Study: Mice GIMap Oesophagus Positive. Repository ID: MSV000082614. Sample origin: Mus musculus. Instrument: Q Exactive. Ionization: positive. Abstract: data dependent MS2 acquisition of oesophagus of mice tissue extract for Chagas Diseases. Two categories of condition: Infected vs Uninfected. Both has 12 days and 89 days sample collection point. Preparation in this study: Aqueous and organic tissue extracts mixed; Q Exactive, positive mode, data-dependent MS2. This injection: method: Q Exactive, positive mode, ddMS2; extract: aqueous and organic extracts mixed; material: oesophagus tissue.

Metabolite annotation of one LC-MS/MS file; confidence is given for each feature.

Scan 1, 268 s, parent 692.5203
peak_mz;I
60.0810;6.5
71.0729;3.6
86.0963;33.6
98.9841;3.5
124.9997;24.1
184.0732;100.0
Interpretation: Fragments are those of a phosphatidylcholine. Mass fits PC 29:0, C37H74NO8P, as [M+H]+.
Fragment ions: 184.0732 = C5H15NO4P+; 124.9997 = C2H6O4P+; 86.0963 = C5H12N+; 60.0810 = C3H10N+

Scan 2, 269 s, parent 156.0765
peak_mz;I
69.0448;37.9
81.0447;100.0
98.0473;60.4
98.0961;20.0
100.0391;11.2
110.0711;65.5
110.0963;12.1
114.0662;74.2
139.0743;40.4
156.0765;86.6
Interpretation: Ion formula C6H10N3O2+; adduct and structure open.
Fragment ions: 156.0765 = C6H10N3O2+ (precursor); 139.0743 = C6H9N3O+•; 114.0662 = C4H8N3O+; 110.0711 = C5H8N3+; 100.0391 = C4H6NO2+; 81.0447 = C4H5N2+; 69.0448 = C3H5N2+

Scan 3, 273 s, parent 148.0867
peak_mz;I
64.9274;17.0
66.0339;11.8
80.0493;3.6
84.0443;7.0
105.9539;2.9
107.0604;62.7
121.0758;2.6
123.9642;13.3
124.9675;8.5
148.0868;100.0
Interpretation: Ion formula C8H10N3+; adduct and structure open.
Fragment ions: 148.0868 = C8H10N3+ (precursor); 121.0758 = C7H9N2+; 107.0604 = C6H7N2+; 80.0493 = C5H6N+; 66.0339 = C4H4N+

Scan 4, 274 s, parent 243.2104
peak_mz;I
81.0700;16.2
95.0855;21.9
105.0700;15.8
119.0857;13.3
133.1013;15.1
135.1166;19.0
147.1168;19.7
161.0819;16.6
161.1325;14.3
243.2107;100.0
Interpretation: Ion formula C18H27+; adduct and structure open.
Fragment ions: 243.2107 = C18H27+ (precursor); 161.1325 = C12H17+; 147.1168 = C11H15+; 135.1166 = C10H15+; 133.1013 = C10H13+; 119.0857 = C9H11+; 105.0700 = C8H9+; 95.0855 = C7H11+; 81.0700 = C6H9+

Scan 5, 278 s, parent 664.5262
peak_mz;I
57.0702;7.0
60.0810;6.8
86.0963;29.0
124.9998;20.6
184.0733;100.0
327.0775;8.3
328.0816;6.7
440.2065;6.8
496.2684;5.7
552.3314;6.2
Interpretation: Level 3: PC O-28:0 | C36H74NO7P | [M+H]+.
Fragment ions: 184.0733 = C5H15NO4P+; 124.9998 = C2H6O4P+; 86.0963 = C5H12N+; 60.0810 = C3H10N+; 57.0702 = C4H9+

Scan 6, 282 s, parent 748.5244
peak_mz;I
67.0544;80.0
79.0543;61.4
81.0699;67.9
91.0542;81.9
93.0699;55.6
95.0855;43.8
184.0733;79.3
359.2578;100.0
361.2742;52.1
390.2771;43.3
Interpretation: Ion formula C43H75NO7P+; adduct and structure open.
Fragment ions: 390.2771 = C20H41NO4P+; 361.2742 = C23H37O3+; 359.2578 = C23H35O3+; 184.0733 = C5H15NO4P+; 95.0855 = C7H11+; 93.0699 = C7H9+; 91.0542 = C7H7+; 81.0699 = C6H9+; 79.0543 = C6H7+; 67.0544 = C5H7+

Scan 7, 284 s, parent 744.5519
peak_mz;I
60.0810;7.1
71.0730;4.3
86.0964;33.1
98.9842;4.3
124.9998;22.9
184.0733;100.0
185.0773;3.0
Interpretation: Ion formula C41H79NO8P+; adduct and structure open.
Fragment ions: 184.0733 = C5H15NO4P+; 124.9998 = C2H6O4P+; 98.9842 = H4O4P+; 86.0964 = C5H12N+; 60.0810 = C3H10N+

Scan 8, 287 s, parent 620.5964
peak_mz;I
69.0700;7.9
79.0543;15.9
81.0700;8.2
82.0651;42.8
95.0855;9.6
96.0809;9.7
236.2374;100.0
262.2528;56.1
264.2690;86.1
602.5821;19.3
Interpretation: Ion C40H78NO3+, likely [M+H]+ of C40H77NO3; structure open.
Fragment ions: 264.2690 = C18H34N+; 262.2528 = C18H32N+; 236.2374 = C16H30N+; 96.0809 = C6H10N+; 95.0855 = C7H11+; 82.0651 = C5H8N+; 81.0700 = C6H9+; 79.0543 = C6H7+; 69.0700 = C5H9+

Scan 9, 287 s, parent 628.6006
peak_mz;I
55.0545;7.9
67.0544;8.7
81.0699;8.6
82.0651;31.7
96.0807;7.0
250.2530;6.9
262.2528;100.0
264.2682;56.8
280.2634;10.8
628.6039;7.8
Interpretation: Lipid: Cer 42:3;O2 (C42H79NO3, [M+H-H2O]+).
Fragment ions: 628.6039 = C42H78NO2+ (precursor); 280.2634 = C18H34NO+; 264.2682 = C18H34N+; 262.2528 = C18H32N+; 250.2530 = C17H32N+; 96.0807 = C6H10N+; 82.0651 = C5H8N+; 81.0699 = C6H9+; 67.0544 = C5H7+; 55.0545 = C4H7+

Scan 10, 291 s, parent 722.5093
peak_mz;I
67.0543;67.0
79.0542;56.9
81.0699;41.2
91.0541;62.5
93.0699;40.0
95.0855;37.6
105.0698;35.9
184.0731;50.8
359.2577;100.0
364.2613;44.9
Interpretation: Ion formula C41H73NO7P+; adduct and structure open.
Fragment ions: 364.2613 = C18H39NO4P+; 359.2577 = C23H35O3+; 184.0731 = C5H15NO4P+; 105.0698 = C8H9+; 95.0855 = C7H11+; 93.0699 = C7H9+; 91.0541 = C7H7+; 81.0699 = C6H9+; 79.0542 = C6H7+; 67.0543 = C5H7+

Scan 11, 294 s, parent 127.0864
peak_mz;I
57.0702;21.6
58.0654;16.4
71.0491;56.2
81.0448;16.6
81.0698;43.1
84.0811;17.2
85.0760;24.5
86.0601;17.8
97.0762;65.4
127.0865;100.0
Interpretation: Ion formula C6H11N2O+; adduct and structure open.
Fragment ions: 127.0865 = C6H11N2O+ (precursor); 97.0762 = C5H9N2+; 86.0601 = C4H8NO+; 85.0760 = C4H9N2+; 84.0811 = C5H10N+; 81.0448 = C4H5N2+; 71.0491 = C4H7O+; 58.0654 = C3H8N+; 57.0702 = C4H9+

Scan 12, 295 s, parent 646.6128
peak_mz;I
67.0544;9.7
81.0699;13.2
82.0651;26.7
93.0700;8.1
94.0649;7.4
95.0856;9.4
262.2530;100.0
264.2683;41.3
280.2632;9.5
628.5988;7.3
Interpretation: ceramide; Cer 42:3;O2; C42H79NO3; [M+H]+.
Fragment ions: 280.2632 = C18H34NO+; 264.2683 = C18H34N+; 262.2530 = C18H32N+; 95.0856 = C7H11+; 94.0649 = C6H8N+; 93.0700 = C7H9+; 82.0651 = C5H8N+; 81.0699 = C6H9+; 67.0544 = C5H7+

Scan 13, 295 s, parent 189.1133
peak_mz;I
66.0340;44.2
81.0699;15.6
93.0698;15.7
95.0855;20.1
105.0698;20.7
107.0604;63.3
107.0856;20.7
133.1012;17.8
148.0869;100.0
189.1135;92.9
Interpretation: Ion formula C10H13N4+; adduct and structure open.
Fragment ions: 189.1135 = C10H13N4+ (precursor); 148.0869 = C8H10N3+; 107.0856 = C8H11+; 107.0604 = C6H7N2+; 105.0698 = C8H9+; 95.0855 = C7H11+; 93.0698 = C7H9+; 81.0699 = C6H9+; 66.0340 = C4H4N+

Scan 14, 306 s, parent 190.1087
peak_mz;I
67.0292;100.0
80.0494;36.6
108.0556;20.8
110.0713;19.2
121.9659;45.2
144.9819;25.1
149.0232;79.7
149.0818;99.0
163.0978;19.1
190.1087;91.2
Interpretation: Ion formula C9H12N5+; adduct and structure open.
Fragment ions: 190.1087 = C9H12N5+ (precursor); 163.0978 = C8H11N4+; 149.0818 = C7H9N4+; 110.0713 = C5H8N3+; 108.0556 = C5H6N3+; 80.0494 = C5H6N+; 67.0292 = C3H3N2+

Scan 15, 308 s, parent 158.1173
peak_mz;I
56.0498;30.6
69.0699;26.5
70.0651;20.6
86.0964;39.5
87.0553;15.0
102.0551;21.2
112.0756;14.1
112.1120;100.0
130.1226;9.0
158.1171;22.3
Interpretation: Ion C8H16NO2+, likely [M+H]+ of C8H15NO2; structure open.
Candidates for C8H15NO2 [M+H]+, with the chance of each: 0.13 2-(ethenylamino)-4-methylpentanoic acid, C=CNC(CC(C)C)C(=O)O; 0.04 2-methyl-4-(2-methylpropyl)-1,3-oxazolidin-5-one, CC(C)CC1NC(C)OC1=O; 0.83 none of these
Fragment ions: 158.1171 = C8H16NO2+ (precursor); 130.1226 = C7H16NO+; 112.1120 = C7H14N+; 112.0756 = C6H10NO+; 102.0551 = C4H8NO2+; 86.0964 = C5H12N+; 70.0651 = C4H8N+; 69.0699 = C5H9+; 56.0498 = C3H6N+

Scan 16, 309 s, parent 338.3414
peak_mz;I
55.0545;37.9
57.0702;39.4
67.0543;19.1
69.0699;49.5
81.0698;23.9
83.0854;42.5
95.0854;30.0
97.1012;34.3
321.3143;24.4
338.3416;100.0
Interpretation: Ion C22H44NO+, likely [M+H]+ of C22H43NO; structure open.
Fragment ions: 338.3416 = C22H44NO+ (precursor); 321.3143 = C22H41O+; 97.1012 = C7H13+; 95.0854 = C7H11+; 83.0854 = C6H11+; 81.0698 = C6H9+; 69.0699 = C5H9+; 67.0543 = C5H7+; 57.0702 = C4H9+; 55.0545 = C4H7+

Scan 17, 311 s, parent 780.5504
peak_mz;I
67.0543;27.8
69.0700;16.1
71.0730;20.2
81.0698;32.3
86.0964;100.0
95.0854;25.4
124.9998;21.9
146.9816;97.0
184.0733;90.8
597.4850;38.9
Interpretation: Ion formula C42H80NNaO8P+; adduct and structure open. Likely class: Glycerophospholipids. This ion alone may not settle the call.
Fragment ions: 146.9816 = C2H5NaO4P+; 95.0854 = C7H11+; 86.0964 = C5H12N+; 81.0698 = C6H9+; 69.0700 = C5H9+; 67.0543 = C5H7+

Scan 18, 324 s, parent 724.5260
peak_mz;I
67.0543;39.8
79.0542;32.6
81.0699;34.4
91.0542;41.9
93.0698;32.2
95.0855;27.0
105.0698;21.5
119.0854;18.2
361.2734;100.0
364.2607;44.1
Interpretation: [M+H]+ of PE O-36:5, C41H74NO7P.
Fragment ions: 364.2607 = C18H39NO4P+; 361.2734 = C23H37O3+; 119.0854 = C9H11+; 105.0698 = C8H9+; 95.0855 = C7H11+; 93.0698 = C7H9+; 91.0542 = C7H7+; 81.0699 = C6H9+; 79.0542 = C6H7+; 67.0543 = C5H7+

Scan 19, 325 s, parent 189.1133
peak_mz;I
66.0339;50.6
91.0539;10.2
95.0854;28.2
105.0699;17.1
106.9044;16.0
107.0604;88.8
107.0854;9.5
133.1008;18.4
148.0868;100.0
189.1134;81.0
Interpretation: Ion formula C10H13N4+; adduct and structure open.
Fragment ions: 189.1134 = C10H13N4+ (precursor); 148.0868 = C8H10N3+; 107.0854 = C8H11+; 107.0604 = C6H7N2+; 105.0699 = C8H9+; 95.0854 = C7H11+; 91.0539 = C7H7+; 66.0339 = C4H4N+

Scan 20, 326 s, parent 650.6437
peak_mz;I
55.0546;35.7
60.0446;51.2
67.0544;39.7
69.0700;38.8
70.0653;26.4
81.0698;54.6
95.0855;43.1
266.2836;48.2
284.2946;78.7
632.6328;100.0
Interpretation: Ion C42H84NO3+, likely [M+H]+ of C42H83NO3; structure open. Likely class: Sphingolipids.
Fragment ions: 632.6328 = C42H82NO2+; 284.2946 = C18H38NO+; 266.2836 = C18H36N+; 95.0855 = C7H11+; 81.0698 = C6H9+; 70.0653 = C4H8N+; 69.0700 = C5H9+; 67.0544 = C5H7+; 60.0446 = C2H6NO+; 55.0546 = C4H7+

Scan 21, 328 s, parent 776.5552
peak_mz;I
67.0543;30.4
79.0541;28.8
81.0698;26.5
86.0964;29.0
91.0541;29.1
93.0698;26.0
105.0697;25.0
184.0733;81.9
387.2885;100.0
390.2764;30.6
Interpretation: Ion formula C45H79NO7P+; adduct and structure open.
Fragment ions: 390.2764 = C20H41NO4P+; 387.2885 = C25H39O3+; 184.0733 = C5H15NO4P+; 105.0697 = C8H9+; 93.0698 = C7H9+; 91.0541 = C7H7+; 86.0964 = C5H12N+; 81.0698 = C6H9+; 79.0541 = C6H7+; 67.0543 = C5H7+

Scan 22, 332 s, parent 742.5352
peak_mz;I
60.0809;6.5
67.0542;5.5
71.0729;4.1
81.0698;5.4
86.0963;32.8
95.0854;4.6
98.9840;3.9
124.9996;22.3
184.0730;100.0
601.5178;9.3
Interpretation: Ion formula C39H78NNaO8P+; adduct and structure open. This ion alone may not settle the call.
Fragment ions: 601.5178 = C37H70NaO4+; 95.0854 = C7H11+; 86.0963 = C5H12N+; 81.0698 = C6H9+; 67.0542 = C5H7+; 60.0809 = C3H10N+

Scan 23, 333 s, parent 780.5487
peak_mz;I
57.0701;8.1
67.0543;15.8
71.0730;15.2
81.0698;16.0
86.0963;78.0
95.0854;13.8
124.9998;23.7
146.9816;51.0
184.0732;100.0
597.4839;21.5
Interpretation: Ion formula C42H80NNaO8P+; adduct and structure open. This ion alone may not settle the call.
Fragment ions: 146.9816 = C2H5NaO4P+; 95.0854 = C7H11+; 86.0963 = C5H12N+; 81.0698 = C6H9+; 67.0543 = C5H7+; 57.0701 = C4H9+

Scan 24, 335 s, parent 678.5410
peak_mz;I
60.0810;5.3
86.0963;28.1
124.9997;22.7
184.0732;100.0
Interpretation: ether phosphatidylcholine; PC O-29:0; C37H76NO7P; [M+H]+.
Fragment ions: 184.0732 = C5H15NO4P+; 124.9997 = C2H6O4P+; 86.0963 = C5H12N+; 60.0810 = C3H10N+

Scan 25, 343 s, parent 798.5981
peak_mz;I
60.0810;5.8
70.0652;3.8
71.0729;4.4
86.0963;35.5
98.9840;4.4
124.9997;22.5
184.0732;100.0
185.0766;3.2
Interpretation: Ion formula C45H85NO8P+; adduct and structure open.
Fragment ions: 184.0732 = C5H15NO4P+; 124.9997 = C2H6O4P+; 98.9840 = H4O4P+; 86.0963 = C5H12N+; 60.0810 = C3H10N+

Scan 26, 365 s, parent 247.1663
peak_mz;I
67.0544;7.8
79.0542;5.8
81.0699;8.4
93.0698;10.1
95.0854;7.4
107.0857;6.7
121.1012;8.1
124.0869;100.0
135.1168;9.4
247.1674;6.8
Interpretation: Ion formula C12H19N6+; adduct and structure open.
Fragment ions: 247.1674 = C12H19N6+ (precursor); 124.0869 = C6H10N3+; 107.0857 = C8H11+; 95.0854 = C7H11+; 93.0698 = C7H9+; 81.0699 = C6H9+; 79.0542 = C6H7+; 67.0544 = C5H7+

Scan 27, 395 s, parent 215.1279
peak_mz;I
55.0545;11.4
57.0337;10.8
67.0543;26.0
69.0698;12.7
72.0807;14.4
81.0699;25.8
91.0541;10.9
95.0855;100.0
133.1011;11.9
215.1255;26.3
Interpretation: Ion formula C11H19O4+; adduct and structure open.
Fragment ions: 215.1255 = C11H19O4+ (precursor); 133.1011 = C10H13+; 95.0855 = C7H11+; 91.0541 = C7H7+; 81.0699 = C6H9+; 69.0698 = C5H9+; 67.0543 = C5H7+; 57.0337 = C3H5O+; 55.0545 = C4H7+

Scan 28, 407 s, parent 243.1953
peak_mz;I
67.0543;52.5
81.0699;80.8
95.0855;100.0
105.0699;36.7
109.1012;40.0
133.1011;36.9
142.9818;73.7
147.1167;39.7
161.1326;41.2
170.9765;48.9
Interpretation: Ion C14H27O3+, likely [M+H]+ of C14H26O3; structure open.
Fragment ions: 161.1326 = C12H17+; 147.1167 = C11H15+; 133.1011 = C10H13+; 109.1012 = C8H13+; 105.0699 = C8H9+; 95.0855 = C7H11+; 81.0699 = C6H9+; 67.0543 = C5H7+
